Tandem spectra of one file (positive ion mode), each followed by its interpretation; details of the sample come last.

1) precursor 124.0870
124.0871 999 precursor
107.0605 23 C6H7N2+ (NH3 lost)
96.0684 38
95.0603 26 C5H7N2+ (CH3N lost)
84.0445 22
83.0606 322 C4H7N2+ (C2H3N lost)
82.0528 409
81.0450 312 C4H5N2+ (C2H5N lost)
56.0500 76 C3H6N+ (C3H4N2 lost)
54.0344 48 C3H4N+ (C3H6N2 lost)
Assignment: Ion formula C6H10N3+; adduct and structure open. It comes off at 6.1 min.

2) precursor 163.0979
163.0983 878 precursor
140.0818 245
136.0871 319 C7H10N3+ (HCN lost)
123.0795 308
122.0714 999 C6H8N3+ (C2H3N lost)
121.0638 146 C6H7N3+•
95.0606 86 C5H7N2+ (C3H4N2 lost)
82.0528 314
81.0450 496 C4H5N2+ (C4H6N2 lost)
54.0344 536 C3H4N+
Assignment: Ion formula C8H11N4+; adduct and structure open. It comes off at 6.1 min.

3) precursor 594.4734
295.1900 314 C17H27O4+
277.1795 337 C17H25O3+
213.1120 166 C11H17O4+
195.1016 999 C11H15O3+
183.1018 296 C10H15O3+
167.1069 562 C10H15O2+
153.0912 232 C9H13O2+
151.1118 247 C10H15O+
149.0963 262 C10H13O+
125.0961 226
Assignment: C35H64NO6+; most likely C35H60O6 as [M+NH4]+. No structure assigned. It comes off at 6.2 min.

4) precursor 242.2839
242.2844 999 precursor
220.1206 14
202.1084 36
178.9594 83
161.0829 35
132.9671 18
114.9565 43
85.1014 179 C6H13+
71.0859 274 C5H11+
57.0704 322 C4H9+
Assignment: Ion formula C16H36N+; adduct and structure open. It comes off at 6.2 min.

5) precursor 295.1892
295.1897 474 precursor
277.1799 545 C17H25O3+ (H2O lost)
209.1178 355 C12H17O3+ (C5H10O lost)
195.1017 999 C11H15O3+
183.1019 775 C10H15O3+
167.1069 841 C10H15O2+
153.0910 502 C9H13O2+
151.1120 652 C10H15O+
149.0963 490 C10H13O+
125.0963 439
Assignment: Ion formula C17H27O4+; adduct and structure open. It comes off at 6.2 min.

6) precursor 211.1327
193.1225 247 C12H17O2+ (H2O lost)
175.1118 371 C12H15O+ (2 H2O lost)
147.1170 209 C11H15+ (CH2O2 + H2O lost)
133.1013 592
113.0598 620 C6H9O2+ (C6H10O lost)
105.0700 220 C8H9+
101.0598 456 C5H9O2+
99.0442 999 C5H7O2+
85.0650 854 C5H9O+
55.0548 233 C4H7+
Assignment: Ion formula C12H19O3+; adduct and structure open. It comes off at 6.3 min.

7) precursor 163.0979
163.0981 822 precursor
140.0820 185
136.0871 313 C7H10N3+ (HCN lost)
123.0794 296
122.0714 999 C6H8N3+ (C2H3N lost)
121.0639 154 C6H7N3+•
95.0604 112 C5H7N2+ (C3H4N2 lost)
82.0528 369
81.0450 575 C4H5N2+ (C4H6N2 lost)
54.0344 619 C3H4N+
Assignment: Ion formula C8H11N4+; adduct and structure open. It comes off at 6.4 min.

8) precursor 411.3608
411.3625 999 precursor
393.3524 57 C29H45+ (H2O lost)
157.1017 70 C12H13+
109.1014 91 C8H13+
107.0855 62 C8H11+
95.0856 115 C7H11+
93.0701 65 C7H9+
81.0701 281 C6H9+
69.0702 57 C5H9+
57.0703 60 C4H9+
Assignment: Ion formula C29H47O+; adduct and structure open. Class: Steroids and steroid derivatives. It comes off at 6.4 min.

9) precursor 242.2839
242.2844 999 precursor
220.1195 54
202.1089 75
201.9759 43
178.9600 126
161.0821 50
114.9564 76
85.1013 172 C6H13+
71.0859 248 C5H11+
57.0704 285 C4H9+
Assignment: Ion formula C16H36N+; adduct and structure open. It comes off at 6.4 min.

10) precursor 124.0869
124.0870 999 precursor
107.0604 29 C6H7N2+ (NH3 lost)
96.0684 51
95.0604 37 C5H7N2+ (CH3N lost)
83.0605 300 C4H7N2+ (C2H3N lost)
83.0560 41
82.0528 415
81.0450 371 C4H5N2+ (C2H5N lost)
56.0501 64 C3H6N+ (C3H4N2 lost)
54.0344 60 C3H4N+ (C3H6N2 lost)
Assignment: Ion formula C6H10N3+; adduct and structure open. It comes off at 6.4 min.

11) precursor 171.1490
171.1492 999 precursor
154.1336 20
130.0607 22
111.0916 18
111.0797 13
89.0711 663 C3H9N2O+ (C6H10 lost)
83.0857 127 C6H11+ (C3H8N2O lost)
72.0447 441 C3H6NO+ (C6H13N lost)
59.0609 22
55.0548 54 C4H7+
Assignment: C9H19N2O+; most likely C9H18N2O as [M+H]+. No structure assigned. It comes off at 6.5 min.
Candidates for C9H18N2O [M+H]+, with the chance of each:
28% 3-Cyclohexyl-1,1-dimethylurea, CN(C)C(=O)NC1CCCCC1
72% not listed

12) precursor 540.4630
193.1225 559 C12H17O2+
175.1118 449 C12H15O+
147.1169 124 C11H15+
133.1012 218
121.1012 113
109.1013 122 C8H13+
109.0648 118 C7H9O+
99.0441 999 C5H7O2+
95.0855 151 C7H11+
81.0701 267 C6H9+
Assignment: Formula C32H58O5 ([M+NH4]+), rings plus double bonds: 4. No structure assigned. It comes off at 6.5 min.

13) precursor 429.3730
429.3715 999 precursor
411.3612 782 C29H47O+ (H2O lost)
175.1123 349 C12H15O+
159.1172 382 C12H15+
109.1013 475 C8H13+
95.0857 737 C7H11+
81.0703 540 C6H9+
71.0859 397 C5H11+
69.0703 510 C5H9+
57.0704 532 C4H9+
Assignment: Ion formula C29H49O2+; adduct and structure open. It comes off at 6.5 min.

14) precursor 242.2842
242.2843 999 precursor
220.1198 66
202.1090 97
178.9599 280
161.0829 76
132.9669 80
114.9563 131
85.1014 200 C6H13+
71.0860 301 C5H11+
57.0704 358 C4H9+
Assignment: Ion formula C16H36N+; adduct and structure open. It comes off at 6.6 min.

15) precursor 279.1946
151.1119 411 C10H15O+
149.0966 307 C10H13O+
149.0235 366
125.0962 999
111.0806 486 C7H11O+
107.0859 226 C8H11+
95.0856 199 C7H11+
93.0701 254 C7H9+
85.0652 192 C5H9O+
81.0700 328 C6H9+
Assignment: Ion formula C17H27O3+; adduct and structure open. It comes off at 6.6 min.

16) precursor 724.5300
364.2618 573 C18H39NO4P+
361.2744 999 C23H37O3+
119.0856 750 C9H11+
109.1013 396 C8H13+
107.0858 482 C8H11+
95.0856 766 C7H11+
93.0699 675 C7H9+
87.0442 604 C4H7O2+
81.0701 901 C6H9+
67.0546 477 C5H7+
Assignment: Ion formula C41H75NO7P+; adduct and structure open. Class: Glycerophospholipids. It comes off at 6.6 min.

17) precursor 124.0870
124.0871 999 precursor
107.0604 29 C6H7N2+ (NH3 lost)
97.0762 22 C5H9N2+ (HCN lost)
96.0683 49
95.0604 30 C5H7N2+ (CH3N lost)
83.0606 307 C4H7N2+ (C2H3N lost)
82.0528 367
81.0450 397 C4H5N2+ (C2H5N lost)
56.0500 64 C3H6N+ (C3H4N2 lost)
54.0344 59 C3H4N+ (C3H6N2 lost)
Assignment: Ion formula C6H10N3+; adduct and structure open. It comes off at 6.6 min.

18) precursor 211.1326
193.1228 256 C12H17O2+ (H2O lost)
175.1123 351 C12H15O+ (2 H2O lost)
157.1009 200 C12H13+ (3 H2O lost)
147.1173 238 C11H15+ (CH2O2 + H2O lost)
133.1012 619
113.0599 519 C6H9O2+ (C6H10O lost)
105.0701 184 C8H9+
101.0599 350 C5H9O2+
99.0442 999 C5H7O2+
85.0650 959 C5H9O+
Assignment: Ion formula C12H19O3+; adduct and structure open. It comes off at 6.6 min.

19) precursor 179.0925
179.0928 199 precursor
161.0821 48 C8H9N4+ (H2O lost)
147.0441 36
137.0822 999 C6H9N4+ (C2H2O lost)
120.0548 58
119.0493 228
95.0606 154 C5H7N2+ (C3H4N2O lost)
91.0542 82
68.0500 35
58.0657 82 C3H8N+
Assignment: Ion formula C8H11N4O+; adduct and structure open. It comes off at 6.7 min.

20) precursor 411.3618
411.3625 999 precursor
157.1014 39 C12H13+
135.1169 23 C10H15+
109.1012 35 C8H13+
107.0493 46 C7H7O+
97.1012 24 C7H13+
95.0856 59 C7H11+
81.0701 208 C6H9+
71.0859 29 C5H11+
69.0702 28 C5H9+
Assignment: Ion formula C29H47O+; adduct and structure open. Class: Steroids and steroid derivatives. It comes off at 6.7 min.

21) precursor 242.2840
242.2844 999 precursor
220.1191 66
202.1087 99
201.9750 43
178.9599 230
161.0823 49
114.9564 82
85.1014 156 C6H13+
71.0859 248 C5H11+
57.0704 333 C4H9+
Assignment: Ion formula C16H36N+; adduct and structure open. Class: Organonitrogen compounds. It comes off at 6.7 min.

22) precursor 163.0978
163.0981 759 precursor
140.0821 183
136.0870 283 C7H10N3+ (HCN lost)
123.0796 241
122.0715 999 C6H8N3+ (C2H3N lost)
121.0642 112 C6H7N3+•
95.0605 110 C5H7N2+ (C3H4N2 lost)
82.0528 339
81.0450 444 C4H5N2+ (C4H6N2 lost)
54.0344 632 C3H4N+
Assignment: Ion formula C8H11N4+; adduct and structure open. It comes off at 6.8 min.

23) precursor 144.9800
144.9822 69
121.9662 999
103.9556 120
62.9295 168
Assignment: Not annotated. It comes off at 6.8 min.

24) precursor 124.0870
124.0870 999 precursor
107.0604 25 C6H7N2+ (NH3 lost)
96.0683 31
95.0604 25 C5H7N2+ (CH3N lost)
83.0605 239 C4H7N2+ (C2H3N lost)
82.0527 289
81.0449 321 C4H5N2+ (C2H5N lost)
68.0498 18 C4H6N+ (C2H4N2 lost)
56.0500 52 C3H6N+ (C3H4N2 lost)
54.0344 54 C3H4N+ (C3H6N2 lost)
Assignment: Ion formula C6H10N3+; adduct and structure open. It comes off at 6.8 min.

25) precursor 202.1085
202.1083 175 precursor
179.0928 144
178.9599 59
161.0824 999 C8H9N4+ (C2H3N lost)
160.0740 45
132.9667 42
120.0557 133 C6H6N3+ (C4H6N2 lost)
114.9564 59
93.0449 65 C5H5N2+
79.0293 48 C4H3N2+
Assignment: Ion formula C10H12N5+; adduct and structure open. It comes off at 6.8 min.

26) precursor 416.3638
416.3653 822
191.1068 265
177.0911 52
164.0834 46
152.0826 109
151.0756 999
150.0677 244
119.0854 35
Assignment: Unassigned. It comes off at 6.8 min.

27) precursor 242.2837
242.2842 999 precursor
220.1198 52
202.1088 73
178.9598 211
161.0821 68
132.9669 77
114.9564 100
85.1013 166 C6H13+
71.0859 257 C5H11+
57.0704 331 C4H9+
Assignment: Ion formula C16H36N+; adduct and structure open. Possibly formed in the source. It comes off at 6.9 min.

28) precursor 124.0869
124.0870 999 precursor
107.0605 23 C6H7N2+ (NH3 lost)
96.0683 18
95.0604 14 C5H7N2+ (CH3N lost)
84.0447 13
83.0605 168 C4H7N2+ (C2H3N lost)
82.0527 146
81.0450 184 C4H5N2+ (C2H5N lost)
56.0500 38 C3H6N+ (C3H4N2 lost)
54.0344 32 C3H4N+ (C3H6N2 lost)
Assignment: Ion formula C6H10N3+; adduct and structure open. It comes off at 7.0 min.

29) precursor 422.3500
422.3504 204 precursor
223.1174 109 C9H19O6+
195.1228 932 C8H19O5+
133.0857 455
95.0855 103 C7H11+
89.0598 999
85.1013 330 C6H13+
73.0287 832 C3H5O2+
71.0860 547 C5H11+
57.0703 588 C4H9+
Assignment: C22H48NO6+; most likely C22H44O6 as [M+NH4]+. No structure assigned. It comes off at 7.0 min.
Candidates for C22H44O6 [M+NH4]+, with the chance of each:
20% CCCCCCCCCCCCCOCCOCCOCCOCCOC=O (in silico)
80% not listed

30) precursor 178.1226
178.1227 999 precursor
137.0823 150
136.0874 33
119.0492 433 C8H7O+ (C3H9N lost)
95.0606 42
91.0543 101 C7H7+ (C4H9NO lost)
88.0216 20
59.0734 17
58.0656 179 C3H8N+
54.0343 12
Assignment: Ion formula C11H16NO+; adduct and structure open. It comes off at 7.0 min.
Candidates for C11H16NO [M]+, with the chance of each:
45% trimethyl(phenacyl)azanium, C[N+](C)(C)CC(=O)c1ccccc1
7% (4-formylphenyl)methyl-trimethylazanium, C[N+](C)(C)Cc1ccc(C=O)cc1
4% trimethyl-(2-oxo-1-phenylethyl)azanium, C[N+](C)(C)C(C=O)c1ccccc1
44% not listed

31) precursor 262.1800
262.1800 999 precursor
245.1545 19 C16H21O2+ (NH3 lost)
205.1223 11 C13H17O2+ (C3H7N lost)
189.0912 49 C12H13O2+ (C4H11N lost)
161.0960 14 C11H13O+
149.0598 15 C9H9O2+
147.1170 11 C11H15+
81.0705 10 C6H9+
58.0656 214 C3H8N+
57.0704 52 C4H9+
Assignment: Ion formula C16H24NO2+; adduct and structure open. It comes off at 7.1 min.

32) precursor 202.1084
202.1084 151 precursor
179.0932 105
161.0824 999 C8H9N4+ (C2H3N lost)
134.0712 22
120.0558 152 C6H6N3+ (C4H6N2 lost)
114.9562 62
93.0447 45 C5H5N2+
79.0293 24
Assignment: Ion formula C10H12N5+; adduct and structure open. It comes off at 7.1 min.

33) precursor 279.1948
261.1854 234 C17H25O2+ (H2O lost)
151.1119 503 C10H15O+
149.0960 314 C10H13O+
149.0235 410
125.0962 999
111.0806 395 C7H11O+
93.0699 196 C7H9+
85.0651 234 C5H9O+
81.0701 238 C6H9+
69.0702 232 C5H9+
Assignment: Ion formula C17H27O3+; adduct and structure open. It comes off at 7.1 min.

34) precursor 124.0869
124.0870 999 precursor
107.0604 25 C6H7N2+ (NH3 lost)
97.0764 9 C5H9N2+ (HCN lost)
96.0685 10
84.0447 9
83.0606 129 C4H7N2+ (C2H3N lost)
82.0528 110
81.0450 122 C4H5N2+ (C2H5N lost)
56.0500 27 C3H6N+ (C3H4N2 lost)
54.0344 22 C3H4N+ (C3H6N2 lost)
Assignment: Ion formula C6H10N3+; adduct and structure open. It comes off at 7.1 min.

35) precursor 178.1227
178.1227 999 precursor
137.0824 56
120.0524 17
119.0492 458 C8H7O+ (C3H9N lost)
95.0607 21
91.0543 100 C7H7+ (C4H9NO lost)
88.0214 16
59.0734 16
58.0656 175 C3H8N+
Assignment: Ion formula C11H16NO+; adduct and structure open. It comes off at 7.2 min.
Candidates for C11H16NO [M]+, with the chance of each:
18% (3-formylphenyl)methyl-trimethylazanium, C[N+](C)(C)Cc1cccc(C=O)c1
18% (2-formylphenyl)methyl-trimethylazanium, C[N+](C)(C)Cc1ccccc1C=O
16% trimethyl(phenacyl)azanium, C[N+](C)(C)CC(=O)c1ccccc1
4% (4-formylphenyl)methyl-trimethylazanium, C[N+](C)(C)Cc1ccc(C=O)cc1
44% not listed

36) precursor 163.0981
163.0981 898 precursor
140.0820 150
136.0870 330 C7H10N3+ (HCN lost)
123.0793 254
122.0714 999 C6H8N3+ (C2H3N lost)
121.0643 132 C6H7N3+•
95.0604 120 C5H7N2+ (C3H4N2 lost)
82.0528 278
81.0450 381 C4H5N2+ (C4H6N2 lost)
54.0344 515 C3H4N+
Assignment: Ion formula C8H11N4+; adduct and structure open. It comes off at 7.2 min.

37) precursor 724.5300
364.2625 553
361.2740 979 C23H37O3+
121.1012 456
119.0858 488 C9H11+
107.0856 450 C8H11+
95.0857 575 C7H11+
93.0701 436 C7H9+
87.0443 999 C4H7O2+
81.0701 744 C6H9+
67.0547 427 C5H7+
Assignment: Ion formula C41H75NO7P+; adduct and structure open. It comes off at 7.3 min.

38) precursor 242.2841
242.2845 999 precursor
202.1091 15
178.9599 31
161.0826 18
114.9563 13
85.1014 149 C6H13+
71.0859 228 C5H11+
57.0704 310 C4H9+
Assignment: Ion formula C16H36N+; adduct and structure open. It comes off at 7.3 min.

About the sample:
Species: Homo sapiens
Mass spectrometer: Q Exactive
Material: oral cavity
Clinical group: healthy
Method: C18 positive ESI, Q Exactive
Extract: ethanol-water (9:1)
Study: Amerindians UrbanizationGradient
Tags: feces, urine, skin, urban
